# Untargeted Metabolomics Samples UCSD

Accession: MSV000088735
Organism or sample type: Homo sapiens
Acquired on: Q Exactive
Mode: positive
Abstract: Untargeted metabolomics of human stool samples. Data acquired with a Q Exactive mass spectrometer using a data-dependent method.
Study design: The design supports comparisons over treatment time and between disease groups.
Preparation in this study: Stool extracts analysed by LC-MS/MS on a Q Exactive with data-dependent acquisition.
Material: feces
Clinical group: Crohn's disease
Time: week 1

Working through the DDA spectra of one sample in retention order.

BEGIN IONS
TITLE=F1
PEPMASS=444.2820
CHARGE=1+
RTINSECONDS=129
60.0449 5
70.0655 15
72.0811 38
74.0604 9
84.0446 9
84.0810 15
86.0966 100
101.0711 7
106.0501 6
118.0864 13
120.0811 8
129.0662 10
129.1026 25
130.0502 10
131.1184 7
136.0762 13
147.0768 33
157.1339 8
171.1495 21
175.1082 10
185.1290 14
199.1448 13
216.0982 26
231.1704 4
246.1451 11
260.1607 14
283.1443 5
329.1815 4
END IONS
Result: The ion is C20H38N5O6+. This ion alone may not settle the call. Confidence 0.97.

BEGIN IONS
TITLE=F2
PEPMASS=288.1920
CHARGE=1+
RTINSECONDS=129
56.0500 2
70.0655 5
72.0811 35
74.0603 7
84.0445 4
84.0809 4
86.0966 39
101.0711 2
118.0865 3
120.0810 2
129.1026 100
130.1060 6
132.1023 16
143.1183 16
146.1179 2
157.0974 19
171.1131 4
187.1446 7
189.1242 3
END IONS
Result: Main product ions: 129.1026 C6H13N2O+, 86.0966 C5H12N+. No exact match. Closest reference: ValylIsoleucine, CCC(C)C(NC(=O)C(N)C(C)C)C(=O)O ([M+H]+ 231.1703), shifted by +57.0215 (+C2H3NO). Formula C13H25N3O4, [M+H]+. The scaffold is a hypothesis.

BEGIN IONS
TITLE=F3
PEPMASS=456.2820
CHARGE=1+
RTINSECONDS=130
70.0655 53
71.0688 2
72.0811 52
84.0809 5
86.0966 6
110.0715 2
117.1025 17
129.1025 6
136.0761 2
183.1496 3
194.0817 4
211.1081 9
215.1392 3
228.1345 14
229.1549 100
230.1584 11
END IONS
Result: The ion is C21H38N5O6+. Confidence 1.00.

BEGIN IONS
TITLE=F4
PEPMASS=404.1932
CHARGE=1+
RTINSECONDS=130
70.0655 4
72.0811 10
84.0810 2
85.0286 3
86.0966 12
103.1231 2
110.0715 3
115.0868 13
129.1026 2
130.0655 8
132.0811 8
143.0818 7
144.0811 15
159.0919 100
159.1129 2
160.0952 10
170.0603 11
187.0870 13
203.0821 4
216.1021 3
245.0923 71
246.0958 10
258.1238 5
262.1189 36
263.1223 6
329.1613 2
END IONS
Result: Likely formula C19H25N5O5 ([M+H]+, ion C19H26N5O5+). Likely class: Polypeptides. Confidence 0.98.
Possible structures for C19H25N5O5 [M+H]+ (probability): CC(N)C(=O)NC(C)C(=O)NC(Cc1c[nH]c2ccccc12)C(=O)NCC(=O)O (in silico), p=22%; none of these, p=78%

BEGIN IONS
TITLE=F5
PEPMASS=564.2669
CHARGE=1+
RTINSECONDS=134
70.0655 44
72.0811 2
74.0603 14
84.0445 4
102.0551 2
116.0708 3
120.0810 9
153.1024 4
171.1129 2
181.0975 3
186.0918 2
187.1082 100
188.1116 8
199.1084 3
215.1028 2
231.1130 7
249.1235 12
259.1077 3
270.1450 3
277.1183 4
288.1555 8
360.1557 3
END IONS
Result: Main product ions: 187.1082 C8H15N2O3+, 74.0603 C3H8NO+, 70.0655 C4H8N+. Likely formula C26H37N5O9 ([M+H]+, ion C26H38N5O9+). Likely class: Polypeptides. Confidence 1.00.
Possible structures for C26H37N5O9 [M+H]+ (probability): CC(NC(=O)C1CCCN1C(=O)C(NC(=O)C(Cc1ccccc1)NC(=O)C(N)CCC(=O)O)C(C)O)C(=O)O (in silico), p=20%; none of these, p=80%

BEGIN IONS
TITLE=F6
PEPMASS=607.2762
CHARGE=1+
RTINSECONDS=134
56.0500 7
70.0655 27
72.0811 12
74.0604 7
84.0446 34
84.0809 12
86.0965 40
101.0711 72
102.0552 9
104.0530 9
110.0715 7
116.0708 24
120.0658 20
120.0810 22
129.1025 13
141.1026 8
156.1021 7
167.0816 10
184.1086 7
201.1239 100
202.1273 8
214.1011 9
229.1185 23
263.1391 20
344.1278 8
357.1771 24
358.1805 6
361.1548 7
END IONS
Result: Main product ions: 201.1239 C9H17N2O3+, 116.0708 C5H10NO2+, 101.0711 C4H9N2O+, 86.0965 C5H12N+, 84.0446 C4H6NO+, 70.0655 C4H8N+. Likely formula C24H42N6O10S ([M+H]+, ion C24H43N6O10S+). Likely class: Carboxylic acids and derivatives. Confidence 0.97.

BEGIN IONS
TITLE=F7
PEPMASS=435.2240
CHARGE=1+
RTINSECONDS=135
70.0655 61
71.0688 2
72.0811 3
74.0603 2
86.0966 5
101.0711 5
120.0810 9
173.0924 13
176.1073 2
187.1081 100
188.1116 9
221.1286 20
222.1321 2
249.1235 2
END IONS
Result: Main product ions: 187.1081 C8H15N2O3+, 70.0655 C4H8N+. Likely formula C21H30N4O6 ([M+H]+, ion C21H31N4O6+). Likely class: Polypeptides. Confidence 0.97.
Possible structures for C21H30N4O6 [M+H]+ (probability): CC(NC(=O)C1CCCN1C(=O)C(Cc1ccccc1)NC(=O)C(N)C(C)O)C(=O)O (in silico), p=11%; CC(NC(=O)C1CCCN1C(=O)C(NC(=O)C(N)Cc1ccccc1)C(C)O)C(=O)O (in silico), p=5%; none of these, p=84%

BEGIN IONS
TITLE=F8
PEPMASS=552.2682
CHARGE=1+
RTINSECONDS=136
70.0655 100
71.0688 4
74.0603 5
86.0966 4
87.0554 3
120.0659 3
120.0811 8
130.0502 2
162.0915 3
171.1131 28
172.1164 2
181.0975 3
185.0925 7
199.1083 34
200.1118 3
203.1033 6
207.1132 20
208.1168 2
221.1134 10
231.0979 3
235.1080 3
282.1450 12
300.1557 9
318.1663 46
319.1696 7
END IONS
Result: Likely formula C25H37N5O9 ([M+H]+, ion C25H38N5O9+). Likely class: Polypeptides. Confidence 0.96.
Possible structures for C25H37N5O9 [M+H]+ (probability): CC(O)C(NC(=O)C(NC(=O)C1CCCN1C(=O)C(Cc1ccccc1)NC(=O)C(N)CO)C(C)O)C(=O)O (in silico), p=20%; none of these, p=80%

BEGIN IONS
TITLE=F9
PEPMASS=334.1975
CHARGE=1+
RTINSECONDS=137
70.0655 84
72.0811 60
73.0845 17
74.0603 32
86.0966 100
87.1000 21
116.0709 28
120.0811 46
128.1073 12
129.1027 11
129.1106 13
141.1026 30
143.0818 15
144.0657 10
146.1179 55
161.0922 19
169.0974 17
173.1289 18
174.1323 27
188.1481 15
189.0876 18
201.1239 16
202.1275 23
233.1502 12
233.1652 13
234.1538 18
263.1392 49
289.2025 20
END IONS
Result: Likely formula C14H27N3O6 ([M+H]+, ion C14H28N3O6+). Confidence 0.93.

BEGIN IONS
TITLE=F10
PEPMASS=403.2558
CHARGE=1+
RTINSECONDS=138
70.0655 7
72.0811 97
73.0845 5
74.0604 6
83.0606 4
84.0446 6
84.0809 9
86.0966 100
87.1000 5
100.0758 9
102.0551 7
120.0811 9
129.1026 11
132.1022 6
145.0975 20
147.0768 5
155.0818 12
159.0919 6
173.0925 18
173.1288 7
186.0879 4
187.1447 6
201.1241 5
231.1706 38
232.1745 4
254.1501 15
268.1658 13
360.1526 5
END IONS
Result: Likely formula C18H34N4O6 ([M+H]+, ion C18H35N4O6+). Confidence 0.95.

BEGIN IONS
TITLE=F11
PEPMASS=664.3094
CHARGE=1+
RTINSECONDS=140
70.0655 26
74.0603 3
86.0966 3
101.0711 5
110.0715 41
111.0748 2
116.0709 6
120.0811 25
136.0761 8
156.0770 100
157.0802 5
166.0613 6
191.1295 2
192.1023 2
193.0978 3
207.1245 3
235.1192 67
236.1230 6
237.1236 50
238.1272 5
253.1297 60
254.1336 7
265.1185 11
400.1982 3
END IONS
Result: Assigned ions: 253.1297 C11H17N4O3+, 237.1236 C12H17N2O3+, 235.1192 C11H15N4O2+, 156.0770 C6H10N3O2+, 110.0715 C5H8N3+, 70.0655 C4H8N+. Likely formula C33H41N7O8 ([M+H]+, ion C33H42N7O8+). Likely class: Polypeptides. Confidence 0.98.
Possible structures for C33H41N7O8 [M+H]+ (probability): CC(O)C(N)C(=O)NC(Cc1ccc(O)cc1)C(=O)NC(Cc1ccccc1)C(=O)N1CCCC1C(=O)NC(Cc1cnc[nH]1)C(=O)O (in silico), p=21%; none of these, p=79%

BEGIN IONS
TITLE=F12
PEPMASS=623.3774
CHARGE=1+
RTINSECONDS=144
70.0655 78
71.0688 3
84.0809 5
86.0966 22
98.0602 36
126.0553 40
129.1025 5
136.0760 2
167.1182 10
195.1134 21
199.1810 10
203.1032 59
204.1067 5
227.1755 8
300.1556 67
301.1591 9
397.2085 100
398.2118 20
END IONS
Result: Likely formula C30H50N6O8 ([M+H]+, ion C30H51N6O8+). Likely class: Polypeptides. Confidence 0.96.
